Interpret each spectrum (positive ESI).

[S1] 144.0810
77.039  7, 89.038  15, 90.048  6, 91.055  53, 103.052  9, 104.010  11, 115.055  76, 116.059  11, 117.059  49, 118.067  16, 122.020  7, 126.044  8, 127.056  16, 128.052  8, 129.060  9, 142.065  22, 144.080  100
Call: The ion is C10H10N+. Class: Indoles and derivatives. (p = 1.00). RT = 1.2 min.
Peaks:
  m/z 144.080 precursor
  m/z 118.067 C8H8N+ (loss of C2H2)
  m/z 115.055 C9H7+ (loss of CH3N)
  m/z 103.052 C8H7+ (loss of C2H3N)
  m/z 91.055 C7H7+ (loss of C3H3N)
  m/z 89.038 C7H5+ (loss of C3H5N)
  m/z 77.039 C6H5+ (loss of C4H5N)

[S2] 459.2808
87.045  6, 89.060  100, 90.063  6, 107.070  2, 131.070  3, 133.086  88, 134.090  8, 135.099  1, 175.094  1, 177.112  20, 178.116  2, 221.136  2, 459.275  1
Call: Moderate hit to decaethylene glycol, OCCOCCOCCOCCOCCOCCOCCOCCOCCOCCO; C20H42O11 as [M+H]+. The formula is firmer than the structure. Belongs to Organic oxygen compounds / Organooxygen compounds. RT = 3.6 min.
Peaks:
  m/z 459.275 precursor
  m/z 221.136 C10H21O5+
  m/z 177.112 C8H17O4+
  m/z 175.094 C8H15O4+
  m/z 133.086 C6H13O3+
  m/z 131.070 C6H11O3+
  m/z 107.070 C4H11O3+
  m/z 89.060 C4H9O2+
  m/z 87.045 C4H7O2+

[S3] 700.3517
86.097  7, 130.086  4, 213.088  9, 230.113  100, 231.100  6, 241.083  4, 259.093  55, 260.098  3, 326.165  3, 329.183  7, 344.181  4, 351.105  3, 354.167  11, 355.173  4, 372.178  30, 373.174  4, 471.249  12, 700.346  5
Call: C30H50N7O12+; most likely C30H49N7O12 as [M+H]+. No structure assigned. Class: Carboxylic acids and derivatives. (p = 0.97). RT = 3.2 min.
Structure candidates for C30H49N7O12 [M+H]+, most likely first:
  CCC(C)C(NC(=O)C(CCC(=O)O)NC(=O)C(N)CCC(=O)O)C(=O)NC(C(=O)N1CCCC1C(=O)NC(CC(N)=O)C(=O)O)C(C)C 0.49
  other 0.51
Peaks:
  m/z 700.346 precursor
  m/z 86.097 C5H12N+

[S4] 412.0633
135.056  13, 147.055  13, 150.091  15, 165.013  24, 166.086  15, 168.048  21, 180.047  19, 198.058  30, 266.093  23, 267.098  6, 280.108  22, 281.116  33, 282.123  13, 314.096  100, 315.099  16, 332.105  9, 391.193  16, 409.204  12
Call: C16H18N3O6S2+; most likely C16H17N3O6S2 as [M+H]+. No structure assigned. (p = 0.98). RT = 3.2 min.
Structure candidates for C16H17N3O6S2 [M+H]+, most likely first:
  COc1c(C)cnc(CSc2nc3ccc(O)cc3[nH]2)c1COS(=O)(=O)O (in silico) 0.07
  COc1c(COS(=O)(=O)O)cnc(CSc2nc3ccc(O)cc3[nH]2)c1C (in silico) 0.04
  other 0.89
Peaks:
  m/z 332.105 C16H18N3O3S+ (loss of SO3)
  m/z 314.096 C16H16N3O2S+ (loss of H2O4S)
  m/z 281.116 C13H17N2O5+
  m/z 280.108 C13H18N3O2S+
  m/z 198.058 C9H12NO2S+
  m/z 180.047 C9H10NOS+
  m/z 168.048 C8H10NOS+
  m/z 166.086 C9H12NO2+
  m/z 150.091 C9H12NO+
  m/z 147.055 C8H7N2O+
  m/z 135.056 C7H7N2O+

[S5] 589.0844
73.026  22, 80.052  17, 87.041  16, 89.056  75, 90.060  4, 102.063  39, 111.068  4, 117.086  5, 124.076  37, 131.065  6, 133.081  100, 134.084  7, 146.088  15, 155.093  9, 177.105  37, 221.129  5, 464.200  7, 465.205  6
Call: The ion is best explained as C23H16F3N8O6S+. RT = 5.2 min.
Peaks:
  m/z 80.052 C2H7FNO+

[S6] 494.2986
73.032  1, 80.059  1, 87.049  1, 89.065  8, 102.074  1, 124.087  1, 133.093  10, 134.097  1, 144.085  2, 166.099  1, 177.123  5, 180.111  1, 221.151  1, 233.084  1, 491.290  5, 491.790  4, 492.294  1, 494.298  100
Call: No annotation. RT = 4.4 min

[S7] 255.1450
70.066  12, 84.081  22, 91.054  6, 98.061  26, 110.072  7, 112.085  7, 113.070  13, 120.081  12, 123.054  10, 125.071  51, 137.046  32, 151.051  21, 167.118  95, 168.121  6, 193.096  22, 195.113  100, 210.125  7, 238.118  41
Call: The ion is C11H19N4O3+. (p = 0.99). RT = 0.4 min.
Structure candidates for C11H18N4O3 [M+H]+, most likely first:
  NC(O)=NCCCC1NC(=O)C2CCCN2C1=O (in silico) 0.12
  other 0.88
Peaks:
  m/z 238.118 C11H16N3O3+ (loss of NH3)
  m/z 210.125 C10H16N3O2+ (loss of CH3NO)
  m/z 195.113 C10H15N2O2+ (loss of CH4N2O)
  m/z 193.096 C10H13N2O2+ (loss of CH6N2O)
  m/z 167.118 C9H15N2O+ (loss of C2H4N2O2)
  m/z 151.051 C7H7N2O2+
  m/z 137.046 C5H5N4O+
  m/z 125.071 C6H9N2O+
  m/z 123.054 C6H7N2O+
  m/z 120.081 C8H10N+
  m/z 113.070 C5H9N2O+
  m/z 112.085 C5H10N3+
  m/z 110.072 C5H8N3+
  m/z 98.061 C5H8NO+
  m/z 91.054 C7H7+
  m/z 84.081 C5H10N+
  m/z 70.066 C4H8N+

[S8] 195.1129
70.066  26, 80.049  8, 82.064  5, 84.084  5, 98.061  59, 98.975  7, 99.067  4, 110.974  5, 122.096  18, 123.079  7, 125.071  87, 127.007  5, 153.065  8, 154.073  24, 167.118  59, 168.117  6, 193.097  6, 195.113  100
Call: The ion is C10H15N2O2+. Class: Carboxylic acids and derivatives. (p = 1.00). RT = 0.3 min.
Peaks:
  m/z 195.113 precursor
  m/z 167.118 C9H15N2O+ (loss of CO)
  m/z 153.065 C7H9N2O2+ (loss of C3H6)
  m/z 125.071 C6H9N2O+ (loss of C4H6O)
  m/z 123.079 C8H11O+ (loss of C2H4N2O)
  m/z 122.096 C8H12N+ (loss of C2H3NO2)
  m/z 98.061 C5H8NO+ (loss of C5H7NO)
  m/z 82.064 C5H8N+
  m/z 80.049 C5H6N+
  m/z 70.066 C4H8N+

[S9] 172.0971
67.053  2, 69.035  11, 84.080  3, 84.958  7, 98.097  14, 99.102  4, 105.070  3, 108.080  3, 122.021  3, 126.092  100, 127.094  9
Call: C8H14NO3+; most likely C8H13NO3 as [M+H]+. No structure assigned. Class: Carboxylic acids and derivatives. (p = 0.95). RT = 2.0 min.
Peaks:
  m/z 126.092 C7H12NO+ (loss of CH2O2)
  m/z 98.097 C6H12N+ (loss of C2H2O3)
  m/z 69.035 C4H5O+

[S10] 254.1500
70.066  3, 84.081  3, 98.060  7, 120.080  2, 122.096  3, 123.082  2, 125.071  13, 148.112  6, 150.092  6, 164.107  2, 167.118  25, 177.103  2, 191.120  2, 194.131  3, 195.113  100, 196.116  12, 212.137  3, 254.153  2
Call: C12H20N3O3+; most likely C12H19N3O3 as [M+H]+. No structure assigned. Class: Carboxylic acids and derivatives. (p = 0.94). RT = 0.8 min.
Structure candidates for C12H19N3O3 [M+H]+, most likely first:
  CC(=O)NCCCC1NC(=O)C2CCCN2C1=O (in silico) 0.22
  other 0.78
Peaks:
  m/z 195.113 C10H15N2O2+ (loss of C2H5NO)
  m/z 167.118 C9H15N2O+ (loss of C3H5NO2)
  m/z 150.092 C9H12NO+
  m/z 148.112 C10H14N+
  m/z 125.071 C6H9N2O+
  m/z 98.060 C5H8NO+

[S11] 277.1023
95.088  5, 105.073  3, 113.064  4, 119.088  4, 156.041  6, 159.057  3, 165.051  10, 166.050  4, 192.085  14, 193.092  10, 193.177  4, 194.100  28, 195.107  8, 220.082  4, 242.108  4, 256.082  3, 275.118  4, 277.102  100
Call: Unassigned. RT = 4.0 min

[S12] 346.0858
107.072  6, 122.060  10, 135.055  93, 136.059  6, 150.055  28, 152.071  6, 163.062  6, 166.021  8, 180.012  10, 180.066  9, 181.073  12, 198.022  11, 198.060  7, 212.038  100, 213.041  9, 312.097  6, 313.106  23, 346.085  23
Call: C16H16N3O4S+; most likely C16H15N3O4S as [M+H]+. No structure assigned. Class: Benzimidazoles. (p = 0.98). RT = 2.7 min.
Structure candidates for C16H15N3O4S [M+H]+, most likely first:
  COc1c(C(=O)O)cnc(CSc2nc3ccc(O)cc3[nH]2)c1C (in silico) 0.19
  other 0.81
Peaks:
  m/z 346.085 precursor
  m/z 312.097 C16H14N3O4+ (loss of H2S)
  m/z 212.038 C9H10NO3S+
  m/z 198.060 C9H12NO2S+
  m/z 198.022 C8H8NO3S+
  m/z 180.066 C9H10NO3+
  m/z 180.012 C8H6NO2S+
  m/z 152.071 C8H10NO2+
  m/z 150.055 C8H8NO2+
  m/z 135.055 C7H7N2O+
  m/z 122.060 C7H8NO+

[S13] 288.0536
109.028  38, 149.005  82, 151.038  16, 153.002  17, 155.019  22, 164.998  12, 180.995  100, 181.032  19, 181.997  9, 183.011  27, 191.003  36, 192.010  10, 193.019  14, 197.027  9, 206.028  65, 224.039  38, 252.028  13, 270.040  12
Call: C11H14NO6S+; most likely C11H13NO6S as [M+H]+. No structure assigned. (p = 0.96). RT = 1.0 min.
Peaks:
  m/z 270.040 C11H12NO5S+ (loss of H2O)
  m/z 224.039 C10H10NO3S+ (loss of CH2O2 + H2O)
  m/z 206.028 C10H8NO2S+ (loss of CH6O4)
  m/z 197.027 C9H9O3S+ (loss of C2H5NO3)
  m/z 192.010 C9H6NO2S+ (loss of C2H8O4)
  m/z 183.011 C8H7O3S+
  m/z 181.032 C9H9O2S+
  m/z 180.995 C8H5O3S+
  m/z 164.998 C8H5O2S+
  m/z 153.002 C7H5O2S+
  m/z 151.038 C8H7O3+
  m/z 149.005 C8H5OS+
  m/z 109.028 C6H5O2+

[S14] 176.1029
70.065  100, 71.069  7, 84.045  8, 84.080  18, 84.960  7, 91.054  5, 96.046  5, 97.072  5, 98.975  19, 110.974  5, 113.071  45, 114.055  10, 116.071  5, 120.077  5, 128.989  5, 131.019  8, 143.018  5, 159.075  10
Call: C6H14N3O3+; most likely C6H13N3O3 as [M+H]+. No structure assigned. Class: Carboxylic acids and derivatives. (p = 0.90). RT = 0.2 min.
Structure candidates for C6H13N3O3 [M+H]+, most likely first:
  Citrulline, NC(=O)NCCCC(N)C(=O)O 0.38
  other 0.62
Peaks:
  m/z 159.075 C6H11N2O3+ (loss of NH3)
  m/z 120.077 C3H10N3O2+ (loss of C3H4O)
  m/z 116.071 C5H10NO2+ (loss of CH4N2O)
  m/z 114.055 C5H8NO2+ (loss of CH6N2O)
  m/z 113.071 C5H9N2O+ (loss of CH5NO2)
  m/z 96.046 C5H6NO+ (loss of CH8N2O2)
  m/z 84.080 C5H10N+ (loss of CH4N2O3)
  m/z 84.045 C4H6NO+ (loss of C2H8N2O2)
  m/z 70.065 C4H8N+

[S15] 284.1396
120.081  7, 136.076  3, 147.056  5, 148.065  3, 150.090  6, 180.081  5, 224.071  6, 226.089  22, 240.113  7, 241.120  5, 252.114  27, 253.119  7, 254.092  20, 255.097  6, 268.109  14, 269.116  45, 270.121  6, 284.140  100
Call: C16H18N3O2+; most likely C16H17N3O2 as [M+H]+. No structure assigned. (p = 0.92). RT = 3.2 min.
Structure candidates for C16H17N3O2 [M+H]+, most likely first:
  COc1c(C)cnc(Cc2nc3ccc(O)cc3[nH]2)c1C (in silico) 0.20
  COc1ccc2nc(Cc3[nH]cc(C)c(=O)c3C)[nH]c2c1 0.06
  other 0.74
Peaks:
  m/z 284.140 precursor
  m/z 268.109 C15H14N3O2+ (loss of CH4)
  m/z 254.092 C14H12N3O2+ (loss of C2H6)
  m/z 252.114 C15H14N3O+ (loss of CH4O)
  m/z 240.113 C14H14N3O+ (loss of C2H4O)
  m/z 224.071 C14H10NO2+ (loss of C2H8N2)
  m/z 180.081 C13H10N+
  m/z 150.090 C9H12NO+
  m/z 147.056 C8H7N2O+
  m/z 136.076 C8H10NO+
  m/z 120.081 C8H10N+

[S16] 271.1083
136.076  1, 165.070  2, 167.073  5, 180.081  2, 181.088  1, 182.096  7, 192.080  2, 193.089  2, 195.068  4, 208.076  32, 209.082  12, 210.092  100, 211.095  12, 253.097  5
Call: C15H15N2O3+; most likely C15H14N2O3 as [M+H]+. No structure assigned. Class: Benzazepines. (p = 0.99). RT = 3.4 min.
Structure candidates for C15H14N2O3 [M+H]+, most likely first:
  10,11-Dihydro-10,11-dihydroxycarbamazepine, NC(=O)N1c2ccccc2C(O)C(O)c2ccccc21 0.11
  other 0.89
Peaks:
  m/z 253.097 C15H13N2O2+ (loss of H2O)
  m/z 210.092 C14H12NO+ (loss of CH3NO2)
  m/z 208.076 C14H10NO+ (loss of CH5NO2)
  m/z 182.096 C13H12N+ (loss of C2H3NO3)

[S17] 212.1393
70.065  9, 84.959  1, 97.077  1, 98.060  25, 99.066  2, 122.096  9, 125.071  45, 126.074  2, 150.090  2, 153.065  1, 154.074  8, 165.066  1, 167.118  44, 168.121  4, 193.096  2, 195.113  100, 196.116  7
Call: The ion is C10H18N3O2+. Class: Carboxylic acids and derivatives. (p = 0.99). RT = 0.3 min.
Structure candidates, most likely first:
  NCCCC1NC(=O)C2CCCN2C1=O as [M+H]+ 0.21
  3,6-bis(prop-2-enyl)piperazine-2,5-dione, C=CCC1NC(=O)C(CC=C)NC1=O as [M+NH4]+ 0.06
  C=CCC1NC(=O)C2CCCN2C1=O as [M+NH4]+ 0.05
  O=C1C2CCCN2C(=O)C2CCCN12 as [M+NH4]+ 0.03
  other 0.65
Peaks:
  m/z 195.113 C10H15N2O2+ (loss of NH3)
  m/z 167.118 C9H15N2O+ (loss of CH3NO)
  m/z 125.071 C6H9N2O+ (loss of C4H9NO)
  m/z 122.096 C8H12N+ (loss of C2H6N2O2)
  m/z 98.060 C5H8NO+
  m/z 70.065 C4H8N+

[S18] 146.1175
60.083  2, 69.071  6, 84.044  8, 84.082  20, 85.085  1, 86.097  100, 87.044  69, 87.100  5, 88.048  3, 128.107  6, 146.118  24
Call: The ion is C7H16NO2+. (p = 1.00). RT = 0.2 min.
Peaks:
  m/z 146.118 precursor
  m/z 128.107 C7H14NO+ (loss of H2O)
  m/z 87.044 C4H7O2+ (loss of C3H9N)
  m/z 86.097 C5H12N+ (loss of C2H4O2)
  m/z 84.082 C5H10N+ (loss of C2H6O2)
  m/z 84.044 C4H6NO+ (loss of C3H10O)
  m/z 69.071 C5H9+ (loss of C2H7NO2)

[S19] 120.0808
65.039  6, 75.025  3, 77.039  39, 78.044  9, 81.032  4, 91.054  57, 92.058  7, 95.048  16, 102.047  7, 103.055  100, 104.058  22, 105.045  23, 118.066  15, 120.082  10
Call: The ion is C8H10N+. Possibly formed in the source. (p = 1.00). RT = 0.5 min.
Peaks:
  m/z 120.082 precursor
  m/z 103.055 C8H7+ (loss of NH3)
  m/z 91.054 C7H7+ (loss of CH3N)
  m/z 77.039 C6H5+ (loss of C2H5N)
  m/z 65.039 C5H5+ (loss of C3H5N)

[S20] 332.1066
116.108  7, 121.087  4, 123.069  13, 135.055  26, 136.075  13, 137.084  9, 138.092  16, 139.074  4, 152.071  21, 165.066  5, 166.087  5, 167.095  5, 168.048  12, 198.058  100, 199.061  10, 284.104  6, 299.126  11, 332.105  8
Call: C16H18N3O3S+; most likely C16H17N3O3S as [M+H]+. No structure assigned. Class: Benzimidazoles. (p = 0.97). RT = 3.2 min.
Structure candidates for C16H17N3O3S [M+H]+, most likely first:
  COc1c(CO)cnc(CSc2nc3ccc(O)cc3[nH]2)c1C (in silico) 0.15
  COc1c(C)cnc(CSc2nc3ccc(O)cc3[nH]2)c1OC 0.08
  other 0.77
Peaks:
  m/z 332.105 precursor
  m/z 284.104 C15H14N3O3+ (loss of CH4S)
  m/z 198.058 C9H12NO2S+
  m/z 168.048 C8H10NOS+
  m/z 166.087 C9H12NO2+
  m/z 165.066 C8H9N2O2+
  m/z 152.071 C8H10NO2+
  m/z 138.092 C8H12NO+
  m/z 136.075 C8H10NO+
  m/z 135.055 C7H7N2O+

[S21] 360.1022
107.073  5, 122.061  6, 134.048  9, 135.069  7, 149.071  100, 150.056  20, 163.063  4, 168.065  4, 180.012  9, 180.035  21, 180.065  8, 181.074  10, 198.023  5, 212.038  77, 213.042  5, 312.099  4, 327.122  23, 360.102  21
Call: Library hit: Omeprazole sulfide 5-carboxylic acid; C17H17N3O4S; [M+H]+; COc1ccc2[nH]c(SCc3ncc(C(=O)O)c(OC)c3C)nc2c1. RT = 3.6 min.
Peaks:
  m/z 360.102 precursor
  m/z 312.099 C16H14N3O4+ (loss of CH4S)
  m/z 212.038 C9H10NO3S+ (piece *SCc1ncc(C(=O)O)c(OC)c1C)
  m/z 180.065 C9H10NO3+ (piece *Cc1ncc(C(=O)O)c(OC)c1C)
  m/z 150.056 C8H8NO2+
  m/z 149.071 C8H9N2O+ (piece *c1nc2cc(OC)ccc2[nH]1)
  m/z 122.061 C7H8NO+

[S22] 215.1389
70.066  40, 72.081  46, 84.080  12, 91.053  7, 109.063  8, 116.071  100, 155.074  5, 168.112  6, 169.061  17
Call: Valylproline, C10H18N2O3, [M+H]+, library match (level 2). SMILES CC(C)C(N)C(=O)N1CCCC1C(=O)O. Class: Organic acids and derivatives / Carboxylic acids and derivatives. RT = 0.4 min.
Peaks:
  m/z 116.071 C5H10NO2+ (piece *N1CCCC1C(=O)O)
  m/z 84.080 C5H10N+
  m/z 72.081 C4H10N+ valine immonium
  m/z 70.066 C4H8N+ pyrrolinium (proline/pyrrolidine immonium)

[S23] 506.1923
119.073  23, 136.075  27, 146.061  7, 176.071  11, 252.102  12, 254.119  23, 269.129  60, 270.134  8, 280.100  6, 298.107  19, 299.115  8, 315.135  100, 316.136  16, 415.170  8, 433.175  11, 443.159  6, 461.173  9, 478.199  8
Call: C27H28N3O7+; most likely C27H27N3O7 as [M+H]+. No structure assigned. Class: Carboxylic acids and derivatives. (p = 0.98). RT = 3.2 min.
Structure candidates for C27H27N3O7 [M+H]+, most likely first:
  NC1Cc2ccc(O)c(c2)Oc2ccc(cc2)CC(C(=O)O)NC(=O)C(Cc2ccc(O)cc2)NC1=O (in silico) 0.14
  NC1Cc2ccc(cc2)Oc2cc(ccc2O)CC(C(=O)O)N=C(O)C(Cc2ccc(O)cc2)N=C1O (in silico) 0.03
  other 0.83
Peaks:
  m/z 478.199 C26H28N3O6+ (loss of CO)
  m/z 461.173 C26H25N2O6+ (loss of CH3NO)
  m/z 443.159 C26H23N2O5+ (loss of CH5NO2)
  m/z 433.175 C25H25N2O5+ (loss of C2H3NO2)
  m/z 298.107 C17H16NO4+
  m/z 254.119 C16H16NO2+
  m/z 252.102 C16H14NO2+
  m/z 176.071 C10H10NO2+
  m/z 146.061 C9H8NO+
  m/z 136.075 C8H10NO+

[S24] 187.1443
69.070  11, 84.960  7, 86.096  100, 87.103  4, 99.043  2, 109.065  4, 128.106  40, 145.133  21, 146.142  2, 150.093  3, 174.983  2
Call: Best structure, with high confidence: N-(5-acetamidopentyl)acetamide, CC(=O)NCCCCCNC(C)=O (C9H18N2O2, [M+H]+). Class: Carboxylic acids and derivatives. (p = 0.96). RT = 0.8 min.
Structure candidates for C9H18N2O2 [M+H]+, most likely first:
  N-(5-acetamidopentyl)acetamide, CC(=O)NCCCCCNC(C)=O 0.96
  other 0.04
Peaks:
  m/z 145.133 C7H17N2O+ (loss of C2H2O)
  m/z 128.106 C7H14NO+ (piece *CCCCCNC(C)=O)
  m/z 109.065 C7H9O+ (loss of C2H10N2O)
  m/z 86.096 C5H12N+
  m/z 69.070 C5H9+

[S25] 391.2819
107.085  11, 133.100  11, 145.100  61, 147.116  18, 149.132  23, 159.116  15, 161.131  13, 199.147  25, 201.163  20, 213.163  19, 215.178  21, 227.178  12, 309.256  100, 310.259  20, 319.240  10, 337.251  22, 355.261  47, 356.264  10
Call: C24H38O4, seen as [M+H]+. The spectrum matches 12-Ketolithocholic acid, CC(CCC(=O)O)C1CCC2C3CCC4CC(O)CCC4(C)C3CC(=O)C12C (MSI level 2). Belongs to Lipids and lipid-like molecules / Steroids and steroid derivatives. RT = 6.1 min.
Peaks:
  m/z 355.261 C24H35O2+ (loss of 2 H2O)
  m/z 337.251 C24H33O+ (loss of 3 H2O)
  m/z 319.240 C24H31+ (loss of H8O4)
  m/z 309.256 C23H33+ (loss of CH6O4)
  m/z 227.178 C17H23+
  m/z 215.178 C16H23+
  m/z 213.163 C16H21+
  m/z 201.163 C15H21+
  m/z 199.147 C15H19+
  m/z 161.131 C12H17+
  m/z 159.116 C12H15+
  m/z 149.132 C11H17+
  m/z 147.116 C11H15+
  m/z 145.100 C11H13+
  m/z 133.100 C10H13+
  m/z 107.085 C8H11+

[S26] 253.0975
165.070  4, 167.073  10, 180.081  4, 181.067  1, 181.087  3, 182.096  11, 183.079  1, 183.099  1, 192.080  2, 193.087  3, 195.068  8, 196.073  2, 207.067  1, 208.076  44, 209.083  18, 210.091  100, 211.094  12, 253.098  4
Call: Neutral formula C15H12N2O2 ([M+H]+); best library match 2-Hydroxycarbamazepine, SMILES NC(=O)N1c2ccccc2C=Cc2cc(O)ccc21. Could also be 3-Hydroxycarbamazepine (NC(=O)N1c2ccccc2C=Cc2ccc(O)cc21). Belongs to Benzazepines. RT = 3.4 min.
Peaks:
  m/z 253.098 precursor
  m/z 210.091 C14H12NO+ (loss of HNCO)
  m/z 208.076 C14H10NO+ (loss of CH3NO)
  m/z 192.080 C14H10N+ (loss of CH3NO2)
  m/z 183.079 C13H11O+ (loss of C2H2N2O)
  m/z 182.096 C13H12N+ (loss of C2HNO2)
  m/z 180.081 C13H10N+ (loss of C2H3NO2)
  m/z 165.070 C13H9+ (loss of C2H4N2O2)

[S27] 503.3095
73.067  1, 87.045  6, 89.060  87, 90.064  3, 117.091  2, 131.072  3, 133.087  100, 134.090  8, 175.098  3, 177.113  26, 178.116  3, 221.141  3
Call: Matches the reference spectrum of undecaethylene glycol. Formula C22H46O12, ion [M+H]+, structure OCCOCCOCCOCCOCCOCCOCCOCCOCCOCCOCCO. Belongs to Organic oxygen compounds > Organooxygen compounds. RT = 3.7 min.
Peaks:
  m/z 177.113 C8H17O4+ (piece *CCOCCOCCOCCO)
  m/z 175.098 C8H15O4+
  m/z 133.087 C6H13O3+ (piece *CCOCCOCCO)
  m/z 131.072 C6H11O3+
  m/z 117.091 C6H13O2+
  m/z 89.060 C4H9O2+ (piece *CCOCCO)
  m/z 87.045 C4H7O2+

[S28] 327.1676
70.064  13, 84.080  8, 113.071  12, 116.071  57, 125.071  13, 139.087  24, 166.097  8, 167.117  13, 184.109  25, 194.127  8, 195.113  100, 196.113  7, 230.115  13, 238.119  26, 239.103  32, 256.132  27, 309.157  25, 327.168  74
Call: C14H23N4O5+; most likely C14H22N4O5 as [M+H]+. No structure assigned. (p = 0.91). RT = 0.6 min.
Structure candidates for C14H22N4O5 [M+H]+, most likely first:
  Pro-Asn-Pro, NC(=O)CC(NC(=O)C1CCCN1)C(=O)N1CCCC1C(=O)O 0.05
  Asn-Pro-Pro, NC(=O)CC(N)C(=O)N1CCCC1C(=O)N1CCCC1C(=O)O 0.05
  other 0.90
Peaks:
  m/z 327.168 precursor
  m/z 309.157 C14H21N4O4+ (loss of H2O)
  m/z 239.103 C11H15N2O4+ (loss of C3H8N2O)
  m/z 238.119 C11H16N3O3+ (loss of C3H7NO2)
  m/z 230.115 C9H16N3O4+ (loss of C5H7NO)
  m/z 195.113 C10H15N2O2+
  m/z 194.127 C10H16N3O+
  m/z 184.109 C8H14N3O2+
  m/z 167.117 C9H15N2O+
  m/z 166.097 C8H12N3O+
  m/z 139.087 C7H11N2O+
  m/z 125.071 C6H9N2O+
  m/z 116.071 C5H10NO2+
  m/z 113.071 C5H9N2O+
  m/z 84.080 C5H10N+
  m/z 70.064 C4H8N+

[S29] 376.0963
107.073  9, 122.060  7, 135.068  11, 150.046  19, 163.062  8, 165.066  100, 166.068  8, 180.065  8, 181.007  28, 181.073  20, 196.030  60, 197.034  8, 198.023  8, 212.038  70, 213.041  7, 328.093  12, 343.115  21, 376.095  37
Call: C17H18N3O5S+; most likely C17H17N3O5S as [M+H]+. No structure assigned. Class: Benzimidazoles. (p = 0.94). RT = 3.0 min.
Peaks:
  m/z 376.095 precursor
  m/z 328.093 C16H14N3O5+ (loss of CH4S)
  m/z 212.038 C9H10NO3S+
  m/z 198.023 C8H8NO3S+
  m/z 181.007 C7H5N2O2S+
  m/z 180.065 C9H10NO3+
  m/z 165.066 C8H9N2O2+
  m/z 122.060 C7H8NO+

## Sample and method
Sample origin: Homo sapiens
MS platform: maXis
Preparation in this study: Dry fecal swabs extracted with 90% ethanol, resuspended in 50% methanol; internal standards sulfonamides; C18 reverse-phase UHPLC, Bruker maXis Impact HD, positive ESI.
Extract: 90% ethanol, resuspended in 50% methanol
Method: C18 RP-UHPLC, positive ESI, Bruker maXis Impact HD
Material: feces (swab extract)
Study: feeding study
Keywords: human, fecal, swab wash test
